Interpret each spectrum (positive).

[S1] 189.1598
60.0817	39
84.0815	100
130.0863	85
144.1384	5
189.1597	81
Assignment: The ion is C9H21N2O2+. Likely class: Carboxylic acids and derivatives. Estimated probability 1.00. Elutes at 1.9 min.
Fragment ions: 60.0817: C3H10N+; 84.0815: C5H10N+; 130.0863: C6H12NO2+; 144.1384: C8H18NO+; 189.1597: precursor

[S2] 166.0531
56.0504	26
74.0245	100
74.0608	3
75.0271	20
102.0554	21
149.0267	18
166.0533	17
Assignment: Methionine sulfoxide, C5H11NO3S, [M+H]+, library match (level 2). SMILES CS(=O)CCC(N)C(=O)O. Elutes at 2.0 min.
Fragment ions: 56.0504: C3H6N+; 74.0245: C2H4NO2+; 74.0608: C3H8NO+; 102.0554: C4H8NO2+ from *CCC(N)C(=O)O; 149.0267: C5H9O3S+; 166.0533: precursor

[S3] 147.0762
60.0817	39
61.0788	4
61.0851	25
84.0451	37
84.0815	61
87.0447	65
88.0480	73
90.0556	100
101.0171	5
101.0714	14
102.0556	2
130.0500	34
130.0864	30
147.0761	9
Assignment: C5H11N2O3+; most likely C5H10N2O3 as [M+H]+. No structure assigned. Likely class: Carboxylic acids and derivatives. Estimated probability 0.95. Elutes at 2.0 min.
Fragment ions: 60.0817: C3H10N+; 84.0451: C4H6NO+; 87.0447: C4H7O2+; 90.0556: C3H8NO2+; 101.0714: C4H9N2O+; 130.0500: C5H8NO3+; 147.0761: precursor
Chance of each structure for C5H10N2O3 [M+H]+: Glycyl-Alanine, CC(NC(=O)CN)C(=O)O: 18%; Glutamine, NC(=O)CCC(N)C(=O)O: 6%; other: 76%

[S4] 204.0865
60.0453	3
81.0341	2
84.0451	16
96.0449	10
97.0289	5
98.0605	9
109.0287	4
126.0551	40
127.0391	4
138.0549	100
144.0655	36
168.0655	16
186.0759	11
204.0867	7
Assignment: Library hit: N-acetylglucosamine; C8H15NO6; [M+H-H2O]+; CC(O)=NC1C(O)OC(CO)C(O)C1O. Alternative with the same formula: N-Acetyl-D-Mannosamine (CC(=O)NC(C=O)C(O)C(O)C(O)CO). Class: Organic oxygen compounds / Organooxygen compounds. Elutes at 2.0 min.
Fragment ions: 60.0453: C2H6NO+; 81.0341: C5H5O+; 84.0451: C4H6NO+; 96.0449: C5H6NO+; 97.0289: C5H5O2+; 98.0605: C5H8NO+; 109.0287: C6H5O2+; 126.0551: C6H8NO2+; 127.0391: C6H7O3+; 138.0549: C7H8NO2+; 144.0655: C6H10NO3+; 168.0655: C8H10NO3+; 186.0759: C8H12NO4+; 204.0867: precursor

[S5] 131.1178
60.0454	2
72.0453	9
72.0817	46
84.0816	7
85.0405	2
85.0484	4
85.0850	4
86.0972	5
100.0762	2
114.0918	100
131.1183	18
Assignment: N-acetylputrescine, CC(=O)NCCCCN; C6H14N2O, [M+H]+. No standard was run. Estimated probability 0.98. Elutes at 2.1 min.
Fragment ions: 72.0453: C3H6NO+; 72.0817: C4H10N+ from *CCCCN; 84.0816: C5H10N+; 86.0972: C5H12N+; 114.0918: C6H12NO+; 131.1183: precursor
Chance of each structure for C6H14N2O [M+H]+: N-acetylputrescine, CC(=O)NCCCCN: 98%; other: 2%

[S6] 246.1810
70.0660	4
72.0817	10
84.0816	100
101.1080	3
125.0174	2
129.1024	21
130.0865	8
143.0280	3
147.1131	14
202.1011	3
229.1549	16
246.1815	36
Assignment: C11H24N3O3+; most likely C11H23N3O3 as [M+H]+. No structure assigned. Estimated probability 0.99. Elutes at 2.1 min.
Fragment ions: 70.0660: C4H8N+; 72.0817: C4H10N+; 84.0816: C5H10N+; 129.1024: C6H13N2O+; 130.0865: C6H12NO2+; 147.1131: C6H15N2O2+; 229.1549: C11H21N2O3+; 246.1815: precursor
Chance of each structure for C11H23N3O3 [M+H]+: Lysylvaline, CC(C)C(NC(=O)C(N)CCCCN)C(=O)O: 30%; Valyllysine, CC(C)C(N)C(=O)NC(CCCCN)C(=O)O: 5%; other: 65%

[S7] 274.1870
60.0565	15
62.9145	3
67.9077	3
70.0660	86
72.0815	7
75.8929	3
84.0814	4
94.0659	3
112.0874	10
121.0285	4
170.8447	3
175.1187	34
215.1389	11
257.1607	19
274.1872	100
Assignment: C11H24N5O3+; most likely C11H23N5O3 as [M+H]+. No structure assigned. Estimated probability 0.97. Elutes at 2.1 min.
Fragment ions: 70.0660: C4H8N+; 72.0815: C4H10N+; 84.0814: C5H10N+; 112.0874: C5H10N3+; 121.0285: C7H5O2+; 175.1187: C6H15N4O2+; 215.1389: C10H19N2O3+; 274.1872: precursor
Chance of each structure for C11H23N5O3 [M+H]+: Arg-Val, CC(C)C(NC(=O)C(N)CCCNC(=N)N)C(=O)O: 20%; other: 80%

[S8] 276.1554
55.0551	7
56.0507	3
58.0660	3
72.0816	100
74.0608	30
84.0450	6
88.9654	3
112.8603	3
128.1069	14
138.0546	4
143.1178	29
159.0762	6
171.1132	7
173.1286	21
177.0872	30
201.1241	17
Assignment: C11H22N3O5+; most likely C11H21N3O5 as [M+H]+. No structure assigned. Likely class: Carboxylic acids and derivatives. Estimated probability 1.00. Elutes at 2.3 min.
Fragment ions: 55.0551: C4H7+; 72.0816: C4H10N+; 74.0608: C3H8NO+; 84.0450: C4H6NO+; 128.1069: C7H14NO+; 138.0546: C7H8NO2+; 143.1178: C7H15N2O+; 159.0762: C6H11N2O3+; 171.1132: C8H15N2O2+; 173.1286: C8H17N2O2+; 177.0872: C6H13N2O4+; 201.1241: C9H17N2O3+
Chance of each structure for C11H21N3O5 [M+H]+: Val-Thr-Gly, CC(C)C(N)C(=O)NC(C(=O)NCC(=O)O)C(C)O: 44%; other: 56%

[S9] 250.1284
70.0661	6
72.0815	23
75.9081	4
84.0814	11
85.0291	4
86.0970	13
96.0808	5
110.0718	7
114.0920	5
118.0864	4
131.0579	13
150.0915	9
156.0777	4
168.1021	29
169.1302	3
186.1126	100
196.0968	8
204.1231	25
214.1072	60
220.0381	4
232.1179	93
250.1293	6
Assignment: C10H20NO6+; most likely C10H19NO6 as [M+H]+. No structure assigned. Likely class: Carboxylic acids and derivatives. Estimated probability 0.98. Elutes at 2.4 min.
Fragment ions: 70.0661: C4H8N+; 72.0815: C4H10N+; 84.0814: C5H10N+; 85.0291: C4H5O2+; 86.0970: C5H12N+; 96.0808: C6H10N+; 114.0920: C6H12NO+; 118.0864: C5H12NO2+; 150.0915: C9H12NO+; 168.1021: C9H14NO2+; 186.1126: C9H16NO3+; 196.0968: C10H14NO3+; 204.1231: C9H18NO4+; 232.1179: C10H18NO5+; 250.1293: precursor
Chance of each structure for C10H19NO6 [M+H]+: CC(C)C(NCC1(O)OCC(O)C1O)C(=O)O (in silico): 14%; CC(C)C(NCC(=O)C(O)C(O)CO)C(=O)O: 13%; O=C(O)CCCCNCC1(O)OCC(O)C1O: 4%; other: 69%

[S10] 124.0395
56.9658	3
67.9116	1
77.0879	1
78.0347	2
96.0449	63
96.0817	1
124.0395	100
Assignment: C6H6NO2+; most likely C6H5NO2 as [M+H]+. No structure assigned. Estimated probability 0.96. Elutes at 2.4 min.
Fragment ions: 96.0449: C5H6NO+; 124.0395: precursor
Chance of each structure for C6H5NO2 [M+H]+: Isonicotinic acid, O=C(O)c1ccncc1: 33%; Picolinic acid, O=C(O)c1ccccn1: 8%; other: 59%

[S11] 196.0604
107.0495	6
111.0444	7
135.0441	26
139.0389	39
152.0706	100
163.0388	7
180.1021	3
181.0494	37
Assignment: The ion is C9H10NO4+. Likely class: Carboxylic acids and derivatives. Estimated probability 0.96. Elutes at 2.4 min.
Fragment ions: 107.0495: C7H7O+; 111.0444: C6H7O2+; 135.0441: C8H7O2+; 139.0389: C7H7O3+; 152.0706: C8H10NO2+
Chance of each structure for C9H11NO5 [M+H-H2O]+: 3-(3,4-dihydroxyphenyl)-2-(hydroxyamino)propanoic acid, O=C(O)C(Cc1ccc(O)c(O)c1)NO (in silico): 10%; droxidopa, NC(C(=O)O)C(O)c1ccc(O)c(O)c1: 8%; other: 82%

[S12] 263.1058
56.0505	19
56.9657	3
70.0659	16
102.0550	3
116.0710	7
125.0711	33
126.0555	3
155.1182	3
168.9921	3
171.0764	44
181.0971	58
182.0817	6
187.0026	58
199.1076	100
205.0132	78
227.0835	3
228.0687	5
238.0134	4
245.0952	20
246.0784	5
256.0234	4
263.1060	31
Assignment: C10H19N2O4S+; most likely C10H18N2O4S as [M+H]+. No structure assigned. Likely class: Carboxylic acids and derivatives. Estimated probability 0.95. Elutes at 2.4 min.
Fragment ions: 56.0505: C3H6N+; 70.0659: C4H8N+; 116.0710: C5H10NO2+; 125.0711: C6H9N2O+; 171.0764: C7H11N2O3+; 181.0971: C9H13N2O2+; 182.0817: C9H12NO3+; 199.1076: C9H15N2O3+; 263.1060: precursor
Chance of each structure for C10H18N2O4S [M+H]+: CS(=O)CCC(N)C(=O)N1CCCC1C(=O)O (in silico): 17%; other: 83%

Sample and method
Acquired on: Q Exactive
This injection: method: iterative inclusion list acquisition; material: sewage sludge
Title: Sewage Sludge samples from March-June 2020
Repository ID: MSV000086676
